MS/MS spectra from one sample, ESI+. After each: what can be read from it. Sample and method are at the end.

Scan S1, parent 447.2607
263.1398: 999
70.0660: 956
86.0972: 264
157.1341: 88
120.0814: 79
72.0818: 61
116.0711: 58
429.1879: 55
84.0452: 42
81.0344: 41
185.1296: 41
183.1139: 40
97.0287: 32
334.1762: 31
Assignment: C23H35N4O5+; most likely C23H34N4O5 as [M+H]+. No structure assigned. Likely class: Polypeptides. Confidence 0.97. RT = 8.2 min.
Assigned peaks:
- 70.0660 C4H8N+
- 72.0818 C4H10N+
- 81.0344 C5H5O+
- 84.0452 C4H6NO+
- 86.0972 C5H12N+
- 116.0711 C5H10NO2+
- 120.0814 C8H10N+
- 157.1341 C8H17N2O+
- 185.1296 C9H17N2O2+
- 263.1398 C14H19N2O3+

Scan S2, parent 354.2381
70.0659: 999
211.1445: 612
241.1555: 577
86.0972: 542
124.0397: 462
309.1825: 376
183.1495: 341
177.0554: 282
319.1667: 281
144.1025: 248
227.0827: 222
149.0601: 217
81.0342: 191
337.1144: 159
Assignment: C18H32N3O4+; most likely C18H31N3O4 as [M+H]+. No structure assigned. Confidence 0.98. RT = 8.2 min.
Assigned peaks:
- 70.0659 C4H8N+
- 81.0342 C5H5O+
- 86.0972 C5H12N+
- 124.0397 C6H6NO2+
- 144.1025 C7H14NO2+
- 149.0601 C9H9O2+
- 177.0554 C10H9O3+
- 183.1495 C10H19N2O+
- 211.1445 C11H19N2O2+
- 241.1555 C12H21N2O3+
- 309.1825 C16H25N2O4+ (C2H7N lost)

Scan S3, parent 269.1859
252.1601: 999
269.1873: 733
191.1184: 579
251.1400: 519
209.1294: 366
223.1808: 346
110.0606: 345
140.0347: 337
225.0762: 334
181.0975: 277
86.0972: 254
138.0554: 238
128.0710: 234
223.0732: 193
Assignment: Ion formula C14H25N2O3+; adduct and structure open. Confidence 0.98. RT = 8.2 min.
Assigned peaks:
- 86.0972 C5H12N+
- 110.0606 C6H8NO+
- 128.0710 C6H10NO2+
- 138.0554 C7H8NO2+
- 140.0347 C6H6NO3+
- 181.0975 C9H13N2O2+ (C5H12O lost)
- 191.1184 C11H15N2O+ (C3H10O2 lost)
- 209.1294 C11H17N2O2+ (C3H8O lost)
- 223.1808 C13H23N2O+ (CH2O2 lost)
- 252.1601 C14H22NO3+ (NH3 lost)
- 269.1873 C14H25N2O3+ precursor

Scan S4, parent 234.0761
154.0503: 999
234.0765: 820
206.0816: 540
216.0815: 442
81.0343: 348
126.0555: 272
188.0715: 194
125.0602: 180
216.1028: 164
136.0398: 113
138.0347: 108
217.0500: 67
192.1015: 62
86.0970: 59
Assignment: C12H12NO4+; most likely C12H11NO4 as [M+H]+. No structure assigned. Confidence 0.97. RT = 8.2 min.
Assigned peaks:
- 81.0343 C5H5O+
- 125.0602 C7H9O2+
- 126.0555 C6H8NO2+
- 136.0398 C7H6NO2+ (C5H6O2 lost)
- 154.0503 C7H8NO3+ (C5H4O lost)
- 188.0715 C11H10NO2+ (CH2O2 lost)
- 206.0816 C11H12NO3+ (CO lost)
- 217.0500 C12H9O4+ (NH3 lost)
- 234.0765 C12H12NO4+ precursor

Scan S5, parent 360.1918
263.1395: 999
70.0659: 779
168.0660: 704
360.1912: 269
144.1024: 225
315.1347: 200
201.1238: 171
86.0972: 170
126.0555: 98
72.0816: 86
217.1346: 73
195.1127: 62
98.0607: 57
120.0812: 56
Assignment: Ion formula C19H26N3O4+; adduct and structure open. Likely class: Polypeptides. Confidence 1.00. RT = 8.2 min.
Assigned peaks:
- 70.0659 C4H8N+
- 72.0816 C4H10N+
- 86.0972 C5H12N+
- 98.0607 C5H8NO+
- 120.0812 C8H10N+
- 126.0555 C6H8NO2+
- 144.1024 C7H14NO2+
- 168.0660 C8H10NO3+
- 201.1238 C9H17N2O3+
- 217.1346 C13H17N2O+
- 263.1395 C14H19N2O3+ (C5H7NO lost)
- 315.1347 C17H19N2O4+ (C2H7N lost)
- 360.1912 C19H26N3O4+ precursor

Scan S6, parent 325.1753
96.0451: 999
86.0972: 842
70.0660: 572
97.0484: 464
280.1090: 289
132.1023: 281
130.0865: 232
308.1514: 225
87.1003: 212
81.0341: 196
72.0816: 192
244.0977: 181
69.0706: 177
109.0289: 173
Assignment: C16H25N2O5+; most likely C16H24N2O5 as [M+H]+. No structure assigned. Confidence 0.71. RT = 8.2 min.
Assigned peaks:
- 69.0706 C5H9+
- 70.0660 C4H8N+
- 72.0816 C4H10N+
- 81.0341 C5H5O+
- 86.0972 C5H12N+
- 96.0451 C5H6NO+
- 109.0289 C6H5O2+
- 130.0865 C6H12NO2+
- 132.1023 C6H14NO2+
- 244.0977 C14H14NO3+ (C2H11NO2 lost)
- 308.1514 C16H22NO5+ (NH3 lost)

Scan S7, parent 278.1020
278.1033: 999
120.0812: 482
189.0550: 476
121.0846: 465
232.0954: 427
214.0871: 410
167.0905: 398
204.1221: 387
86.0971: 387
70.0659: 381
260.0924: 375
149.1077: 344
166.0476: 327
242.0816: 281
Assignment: Ion formula C14H16NO5+; adduct and structure open. Confidence 0.96. RT = 8.2 min.
Assigned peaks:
- 70.0659 C4H8N+
- 120.0812 C8H10N+
- 189.0550 C11H9O3+ (C3H7NO2 lost)
- 214.0871 C13H12NO2+ (CH2O2 + H2O lost)
- 242.0816 C14H12NO3+ (2 H2O lost)
- 260.0924 C14H14NO4+ (H2O lost)
- 278.1033 C14H16NO5+ precursor

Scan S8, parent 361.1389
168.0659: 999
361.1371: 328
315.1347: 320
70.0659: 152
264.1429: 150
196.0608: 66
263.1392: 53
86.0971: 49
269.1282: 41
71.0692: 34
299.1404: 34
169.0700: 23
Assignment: C18H21N2O6+; most likely C18H20N2O6 as [M+H]+. No structure assigned. Likely class: Carboxylic acids and derivatives. Confidence 0.86. RT = 8.3 min.
Assigned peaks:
- 70.0659 C4H8N+
- 86.0971 C5H12N+
- 168.0659 C8H10NO3+
- 196.0608 C9H10NO4+
- 263.1392 C14H19N2O3+ (C4H2O3 lost)
- 315.1347 C17H19N2O4+ (CH2O2 lost)
- 361.1371 C18H21N2O6+ precursor

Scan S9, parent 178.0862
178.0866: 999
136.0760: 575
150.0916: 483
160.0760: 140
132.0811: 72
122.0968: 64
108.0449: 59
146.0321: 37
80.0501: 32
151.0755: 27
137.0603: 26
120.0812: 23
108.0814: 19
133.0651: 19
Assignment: Ion formula C10H12NO2+; adduct and structure open. Confidence 0.99. RT = 8.3 min.
Assigned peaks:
- 80.0501 C5H6N+ (C5H6O2 lost)
- 108.0449 C6H6NO+ (C4H6O lost)
- 120.0812 C8H10N+ (C2H2O2 lost)
- 122.0968 C8H12N+ (C2O2 lost)
- 132.0811 C9H10N+ (CH2O2 lost)
- 136.0760 C8H10NO+ (C2H2O lost)
- 137.0603 C8H9O2+ (C2H3N lost)
- 150.0916 C9H12NO+ (CO lost)
- 151.0755 C9H11O2+ (HCN lost)
- 160.0760 C10H10NO+ (H2O lost)
- 178.0866 C10H12NO2+ precursor

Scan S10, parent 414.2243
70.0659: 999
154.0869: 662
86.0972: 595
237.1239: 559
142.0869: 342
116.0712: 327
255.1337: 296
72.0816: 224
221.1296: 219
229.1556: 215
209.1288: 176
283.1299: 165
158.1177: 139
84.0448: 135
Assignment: C19H32N3O7+; most likely C19H31N3O7 as [M+H]+. No structure assigned. Confidence 0.98. RT = 8.3 min.
Assigned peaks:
- 70.0659 C4H8N+
- 72.0816 C4H10N+
- 84.0448 C4H6NO+
- 86.0972 C5H12N+
- 116.0712 C5H10NO2+
- 142.0869 C7H12NO2+
- 154.0869 C8H12NO2+
- 158.1177 C8H16NO2+
- 209.1288 C11H17N2O2+
- 221.1296 C12H17N2O2+
- 229.1556 C11H21N2O3+
- 237.1239 C12H17N2O3+
- 283.1299 C13H19N2O5+

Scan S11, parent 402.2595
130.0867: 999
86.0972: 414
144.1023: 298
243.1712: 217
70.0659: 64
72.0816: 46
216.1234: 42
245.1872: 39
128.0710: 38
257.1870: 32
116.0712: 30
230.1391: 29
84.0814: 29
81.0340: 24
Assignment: C19H36N3O6+; most likely C19H35N3O6 as [M+H]+. No structure assigned. Confidence 0.96. RT = 8.3 min.
Assigned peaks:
- 70.0659 C4H8N+
- 72.0816 C4H10N+
- 86.0972 C5H12N+
- 130.0867 C6H12NO2+
- 144.1023 C7H14NO2+
- 216.1234 C10H18NO4+
- 243.1712 C12H23N2O3+

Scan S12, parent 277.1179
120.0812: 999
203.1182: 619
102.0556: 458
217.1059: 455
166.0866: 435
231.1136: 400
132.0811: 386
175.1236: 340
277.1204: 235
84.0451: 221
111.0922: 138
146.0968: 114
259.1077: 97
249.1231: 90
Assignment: C14H17N2O4+; most likely C14H16N2O4 as [M+H]+. No structure assigned. Likely class: Carboxylic acids and derivatives. Confidence 0.96. RT = 8.3 min.
Assigned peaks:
- 84.0451 C4H6NO+
- 102.0556 C4H8NO2+
- 111.0922 C6H11N2+
- 120.0812 C8H10N+
- 132.0811 C9H10N+
- 146.0968 C10H12N+
- 166.0866 C9H12NO2+
- 175.1236 C11H15N2+
- 203.1182 C12H15N2O+ (C2H2O3 lost)
- 231.1136 C13H15N2O2+ (CH2O2 lost)
- 277.1204 C14H17N2O4+ precursor

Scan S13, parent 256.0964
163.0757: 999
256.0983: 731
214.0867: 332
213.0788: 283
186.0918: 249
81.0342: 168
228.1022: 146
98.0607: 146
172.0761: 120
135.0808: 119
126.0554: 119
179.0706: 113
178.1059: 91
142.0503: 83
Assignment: Ion formula C15H14NO3+; adduct and structure open. Confidence 0.99. RT = 8.3 min.
Assigned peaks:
- 81.0342 C5H5O+
- 98.0607 C5H8NO+
- 126.0554 C6H8NO2+
- 135.0808 C9H11O+
- 142.0503 C6H8NO3+
- 163.0757 C10H11O2+ (C5H3NO lost)
- 172.0761 C11H10NO+ (C4H4O2 lost)
- 179.0706 C10H11O3+ (C5H3N lost)
- 186.0918 C12H12NO+ (C3H2O2 lost)
- 213.0788 C13H11NO2+•
- 214.0867 C13H12NO2+ (C2H2O lost)
- 228.1022 C14H14NO2+ (CO lost)
- 256.0983 C15H14NO3+ precursor

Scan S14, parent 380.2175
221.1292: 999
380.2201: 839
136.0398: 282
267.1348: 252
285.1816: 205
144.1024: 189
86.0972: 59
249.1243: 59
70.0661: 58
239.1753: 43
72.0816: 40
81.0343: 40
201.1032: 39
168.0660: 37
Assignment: Ion formula C19H30N3O5+; adduct and structure open. Likely class: Carboxylic acids and derivatives. Confidence 0.96. RT = 8.3 min.
Assigned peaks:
- 70.0661 C4H8N+
- 72.0816 C4H10N+
- 86.0972 C5H12N+
- 136.0398 C7H6NO2+
- 144.1024 C7H14NO2+
- 221.1292 C12H17N2O2+
- 249.1243 C13H17N2O3+
- 267.1348 C13H19N2O4+
- 285.1816 C14H25N2O4+ (C5H5NO lost)
- 380.2201 C19H30N3O5+ precursor

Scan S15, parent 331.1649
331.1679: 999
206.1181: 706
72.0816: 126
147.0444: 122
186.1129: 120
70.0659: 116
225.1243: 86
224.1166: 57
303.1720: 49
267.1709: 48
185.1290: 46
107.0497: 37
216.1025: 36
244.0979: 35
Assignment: C18H23N2O4+; most likely C18H22N2O4 as [M+H]+. No structure assigned. Confidence 0.85. RT = 8.3 min.
Assigned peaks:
- 70.0659 C4H8N+
- 72.0816 C4H10N+
- 107.0497 C7H7O+
- 147.0444 C9H7O2+
- 185.1290 C9H17N2O2+
- 186.1129 C9H16NO3+
- 206.1181 C12H16NO2+
- 216.1025 C13H14NO2+
- 225.1243 C11H17N2O3+
- 244.0979 C14H14NO3+ (C4H9NO lost)
- 303.1720 C17H23N2O3+ (CO lost)
- 331.1679 C18H23N2O4+ precursor

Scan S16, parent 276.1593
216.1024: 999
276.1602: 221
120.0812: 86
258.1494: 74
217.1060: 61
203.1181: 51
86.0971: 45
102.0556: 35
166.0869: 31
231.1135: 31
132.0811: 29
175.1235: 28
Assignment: C16H22NO3+; most likely C16H21NO3 as [M+H]+. No structure assigned. Confidence 0.74. RT = 8.3 min.
Assigned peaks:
- 86.0971 C5H12N+
- 120.0812 C8H10N+
- 216.1024 C13H14NO2+ (C3H8O lost)
- 258.1494 C16H20NO2+ (H2O lost)
- 276.1602 C16H22NO3+ precursor

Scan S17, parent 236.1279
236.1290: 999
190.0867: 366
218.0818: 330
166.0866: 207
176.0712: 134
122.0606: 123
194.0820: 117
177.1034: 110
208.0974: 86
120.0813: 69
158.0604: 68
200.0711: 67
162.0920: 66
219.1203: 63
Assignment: Ion formula C13H18NO3+; adduct and structure open. Confidence 0.99. RT = 8.3 min.
Assigned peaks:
- 120.0813 C8H10N+
- 122.0606 C7H8NO+
- 158.0604 C10H8NO+ (C3H10O2 lost)
- 162.0920 C10H12NO+ (C3H6O2 lost)
- 166.0866 C9H12NO2+ (C4H6O lost)
- 176.0712 C10H10NO2+ (C3H8O lost)
- 190.0867 C11H12NO2+ (C2H6O lost)
- 194.0820 C10H12NO3+ (C3H6 lost)
- 208.0974 C11H14NO3+ (C2H4 lost)
- 236.1290 C13H18NO3+ precursor

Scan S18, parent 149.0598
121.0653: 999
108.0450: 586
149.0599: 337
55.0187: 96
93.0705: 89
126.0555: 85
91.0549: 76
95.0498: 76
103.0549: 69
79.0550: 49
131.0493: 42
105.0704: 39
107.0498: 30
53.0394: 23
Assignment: Ion formula C9H9O2+; adduct and structure open. Confidence 1.00. RT = 8.3 min.
Assigned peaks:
- 55.0187 C3H3O+ (C6H6O lost)
- 79.0550 C6H7+ (C3H2O2 lost)
- 91.0549 C7H7+ (C2H2O2 lost)
- 93.0705 C7H9+ (C2O2 lost)
- 95.0498 C6H7O+ (C3H2O lost)
- 103.0549 C8H7+ (CH2O2 lost)
- 121.0653 C8H9O+ (CO lost)
- 131.0493 C9H7O+ (H2O lost)
- 149.0599 C9H9O2+ precursor

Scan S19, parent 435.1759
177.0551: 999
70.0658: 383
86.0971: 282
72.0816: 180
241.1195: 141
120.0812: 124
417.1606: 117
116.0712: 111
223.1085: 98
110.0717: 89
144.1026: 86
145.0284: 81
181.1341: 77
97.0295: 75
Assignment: C21H27N2O8+; most likely C21H26N2O8 as [M+H]+. No structure assigned. Confidence 0.84. RT = 8.3 min.
Assigned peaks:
- 70.0658 C4H8N+
- 72.0816 C4H10N+
- 86.0971 C5H12N+
- 97.0295 C5H5O2+
- 116.0712 C5H10NO2+
- 120.0812 C8H10N+
- 144.1026 C7H14NO2+
- 145.0284 C9H5O2+
- 177.0551 C10H9O3+
- 181.1341 C10H17N2O+
- 223.1085 C11H15N2O3+
- 241.1195 C11H17N2O4+

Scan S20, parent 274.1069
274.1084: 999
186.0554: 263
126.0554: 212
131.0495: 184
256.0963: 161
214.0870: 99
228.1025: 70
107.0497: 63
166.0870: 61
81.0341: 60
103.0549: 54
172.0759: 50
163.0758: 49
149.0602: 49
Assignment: Ion formula C15H16NO4+; adduct and structure open. Confidence 0.99. RT = 8.3 min.
Assigned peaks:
- 81.0341 C5H5O+
- 103.0549 C8H7+
- 107.0497 C7H7O+
- 126.0554 C6H8NO2+
- 131.0495 C9H7O+
- 149.0602 C9H9O2+
- 163.0758 C10H11O2+
- 166.0870 C9H12NO2+
- 172.0759 C11H10NO+
- 186.0554 C11H8NO2+ (C4H8O2 lost)
- 214.0870 C13H12NO2+ (C2H4O2 lost)
- 228.1025 C14H14NO2+ (CH2O2 lost)
- 274.1084 C15H16NO4+ precursor

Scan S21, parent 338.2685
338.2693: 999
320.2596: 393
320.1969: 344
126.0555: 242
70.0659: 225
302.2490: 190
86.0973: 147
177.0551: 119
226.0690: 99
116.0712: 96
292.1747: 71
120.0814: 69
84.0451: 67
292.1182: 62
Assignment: Ion formula C20H36NO3+; adduct and structure open. Confidence 0.99. RT = 8.3 min.
Assigned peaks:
- 70.0659 C4H8N+
- 84.0451 C4H6NO+
- 86.0973 C5H12N+
- 116.0712 C5H10NO2+
- 120.0814 C8H10N+
- 126.0555 C6H8NO2+
- 302.2490 C20H32NO+ (2 H2O lost)
- 320.2596 C20H34NO2+ (H2O lost)
- 338.2693 C20H36NO3+ precursor

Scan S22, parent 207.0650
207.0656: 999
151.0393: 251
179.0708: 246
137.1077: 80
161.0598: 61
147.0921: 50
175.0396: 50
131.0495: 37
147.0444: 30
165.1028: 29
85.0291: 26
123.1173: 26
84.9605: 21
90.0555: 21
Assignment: Ion formula C11H11O4+; adduct and structure open. Confidence 1.00. RT = 8.3 min.
Candidates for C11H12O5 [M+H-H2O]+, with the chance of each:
- 4-(4-hydroxy-3-methoxyphenyl)-4-oxobutanoic acid, COc1cc(C(=O)CCC(=O)O)ccc1O 14%
- other 86%
Assigned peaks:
- 85.0291 C4H5O2+
- 131.0495 C9H7O+ (C2H4O3 lost)
- 147.0444 C9H7O2+ (C2H4O2 lost)
- 151.0393 C8H7O3+ (C3H4O lost)
- 161.0598 C10H9O2+ (CH2O2 lost)
- 175.0396 C10H7O3+ (CH4O lost)
- 179.0708 C10H11O3+ (CO lost)
- 207.0656 C11H11O4+ precursor

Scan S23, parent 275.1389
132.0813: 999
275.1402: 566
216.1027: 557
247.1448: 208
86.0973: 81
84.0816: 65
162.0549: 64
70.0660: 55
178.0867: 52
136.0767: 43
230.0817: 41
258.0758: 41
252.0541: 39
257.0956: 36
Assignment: Ion formula C15H19N2O3+; adduct and structure open. Confidence 1.00. RT = 8.4 min.
Assigned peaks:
- 70.0660 C4H8N+
- 84.0816 C5H10N+
- 86.0973 C5H12N+
- 132.0813 C9H10N+
- 136.0767 C8H10NO+
- 162.0549 C9H8NO2+
- 178.0867 C10H12NO2+ (C5H7NO lost)
- 216.1027 C13H14NO2+ (C2H5NO lost)
- 230.0817 C13H12NO3+ (C2H7N lost)
- 247.1448 C14H19N2O2+ (CO lost)
- 275.1402 C15H19N2O3+ precursor

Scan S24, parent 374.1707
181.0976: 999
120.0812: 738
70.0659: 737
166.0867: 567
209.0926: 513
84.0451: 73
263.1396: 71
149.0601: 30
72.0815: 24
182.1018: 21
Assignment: C19H24N3O5+; most likely C19H23N3O5 as [M+H]+. No structure assigned. Confidence 0.74. RT = 8.4 min.
Candidates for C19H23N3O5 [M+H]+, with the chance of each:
- O=C1CCC(C(=O)N2CCCC2C(=O)NC(Cc2ccccc2)C(=O)O)N1 (in silico) 12%
- O=C1CCC(C(=O)NC(Cc2ccccc2)C(=O)N2CCCC2C(=O)O)N1 5%
- other 83%
Assigned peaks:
- 70.0659 C4H8N+
- 84.0451 C4H6NO+
- 120.0812 C8H10N+
- 166.0867 C9H12NO2+
- 181.0976 C9H13N2O2+
- 209.0926 C10H13N2O3+
- 263.1396 C14H19N2O3+

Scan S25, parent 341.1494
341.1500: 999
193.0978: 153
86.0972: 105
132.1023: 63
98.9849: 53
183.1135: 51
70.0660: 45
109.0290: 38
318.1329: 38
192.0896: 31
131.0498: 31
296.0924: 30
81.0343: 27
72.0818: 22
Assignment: C19H21N2O4+; most likely C19H20N2O4 as [M+H]+. No structure assigned. Confidence 0.83. RT = 8.4 min.
Assigned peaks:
- 70.0660 C4H8N+
- 72.0818 C4H10N+
- 81.0343 C5H5O+
- 86.0972 C5H12N+
- 109.0290 C6H5O2+
- 131.0498 C9H7O+
- 132.1023 C6H14NO2+
- 183.1135 C9H15N2O2+
- 192.0896 C10H12N2O2+•
- 193.0978 C10H13N2O2+
- 296.0924 C17H14NO4+ (C2H7N lost)
- 341.1500 C19H21N2O4+ precursor

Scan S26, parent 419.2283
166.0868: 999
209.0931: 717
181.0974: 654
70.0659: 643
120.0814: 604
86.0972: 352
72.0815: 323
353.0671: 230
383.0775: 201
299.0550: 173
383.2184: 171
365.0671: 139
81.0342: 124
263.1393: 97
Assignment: Ion formula C21H31N4O5+; adduct and structure open. Another ion of the same compound would help confirm this. Confidence 0.93. RT = 8.4 min.
Assigned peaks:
- 70.0659 C4H8N+
- 72.0815 C4H10N+
- 81.0342 C5H5O+
- 86.0972 C5H12N+
- 120.0814 C8H10N+
- 166.0868 C9H12NO2+
- 181.0974 C9H13N2O2+
- 209.0931 C10H13N2O3+
- 263.1393 C14H19N2O3+

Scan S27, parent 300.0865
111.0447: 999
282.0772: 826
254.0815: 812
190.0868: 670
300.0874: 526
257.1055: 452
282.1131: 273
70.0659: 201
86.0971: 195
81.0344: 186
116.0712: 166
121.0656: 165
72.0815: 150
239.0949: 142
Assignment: C16H14NO5+; most likely C16H13NO5 as [M+H]+. No structure assigned. Confidence 0.71. RT = 8.4 min.
Candidates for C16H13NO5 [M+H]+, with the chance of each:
- O=C(NCc1ccc(CO)o1)c1cc2ccccc2oc1=O 15%
- O=C(NCC(O)c1ccoc1)c1cc(=O)c2ccccc2o1 3%
- other 82%
Assigned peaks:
- 70.0659 C4H8N+
- 81.0344 C5H5O+
- 111.0447 C6H7O2+
- 121.0656 C8H9O+
- 239.0949 C15H13NO2+•
- 254.0815 C15H12NO3+ (CH2O2 lost)
- 282.0772 C16H12NO4+ (H2O lost)
- 300.0874 C16H14NO5+ precursor

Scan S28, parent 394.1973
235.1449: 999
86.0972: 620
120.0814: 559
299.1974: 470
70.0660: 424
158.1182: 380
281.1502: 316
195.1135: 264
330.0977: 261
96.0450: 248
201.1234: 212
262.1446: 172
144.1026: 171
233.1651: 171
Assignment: C19H28N3O6+; most likely C19H27N3O6 as [M+H]+. No structure assigned. Confidence 0.95. RT = 8.4 min.
Assigned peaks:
- 70.0660 C4H8N+
- 86.0972 C5H12N+
- 96.0450 C5H6NO+
- 120.0814 C8H10N+
- 144.1026 C7H14NO2+
- 158.1182 C8H16NO2+
- 195.1135 C10H15N2O2+
- 201.1234 C9H17N2O3+
- 233.1651 C14H21N2O+
- 235.1449 C13H19N2O2+
- 262.1446 C15H20NO3+
- 281.1502 C14H21N2O4+

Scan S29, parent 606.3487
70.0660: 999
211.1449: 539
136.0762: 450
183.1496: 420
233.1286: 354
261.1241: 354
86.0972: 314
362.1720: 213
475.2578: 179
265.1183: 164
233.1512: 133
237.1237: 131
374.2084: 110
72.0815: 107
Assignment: C30H48N5O8+; most likely C30H47N5O8 as [M+H]+. No structure assigned. Likely class: Polypeptides. Confidence 0.99. RT = 8.4 min.
Assigned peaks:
- 70.0660 C4H8N+
- 72.0815 C4H10N+
- 86.0972 C5H12N+
- 136.0762 C8H10NO+
- 183.1496 C10H19N2O+
- 211.1449 C11H19N2O2+
- 233.1286 C13H17N2O2+
- 233.1512 C10H21N2O4+
- 237.1237 C12H17N2O3+
- 261.1241 C14H17N2O3+
- 265.1183 C11H15N5O3+•
- 362.1720 C18H24N3O5+
- 374.2084 C20H28N3O4+
- 475.2578 C24H35N4O6+

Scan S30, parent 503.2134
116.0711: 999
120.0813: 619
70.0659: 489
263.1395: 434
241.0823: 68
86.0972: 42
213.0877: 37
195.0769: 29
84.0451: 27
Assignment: Ion formula C24H31N4O8+; adduct and structure open. Likely class: Polypeptides. Confidence 0.99. RT = 8.4 min.
Assigned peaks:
- 70.0659 C4H8N+
- 86.0972 C5H12N+
- 116.0711 C5H10NO2+
- 120.0813 C8H10N+
- 241.0823 C10H13N2O5+
- 263.1395 C14H19N2O3+

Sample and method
Source given for the study: cereal vinegar sediment (food)
MS platform: Q Exactive HF-X
Preparation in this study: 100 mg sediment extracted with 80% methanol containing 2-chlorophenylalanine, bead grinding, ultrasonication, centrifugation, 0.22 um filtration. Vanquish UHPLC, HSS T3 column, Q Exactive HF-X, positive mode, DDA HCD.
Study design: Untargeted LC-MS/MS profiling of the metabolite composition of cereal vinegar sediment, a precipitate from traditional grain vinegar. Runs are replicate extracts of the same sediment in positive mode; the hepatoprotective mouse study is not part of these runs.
Method: positive mode, HSS T3, Q Exactive HF-X
Material: cereal vinegar sediment
Extract: 80% methanol
Data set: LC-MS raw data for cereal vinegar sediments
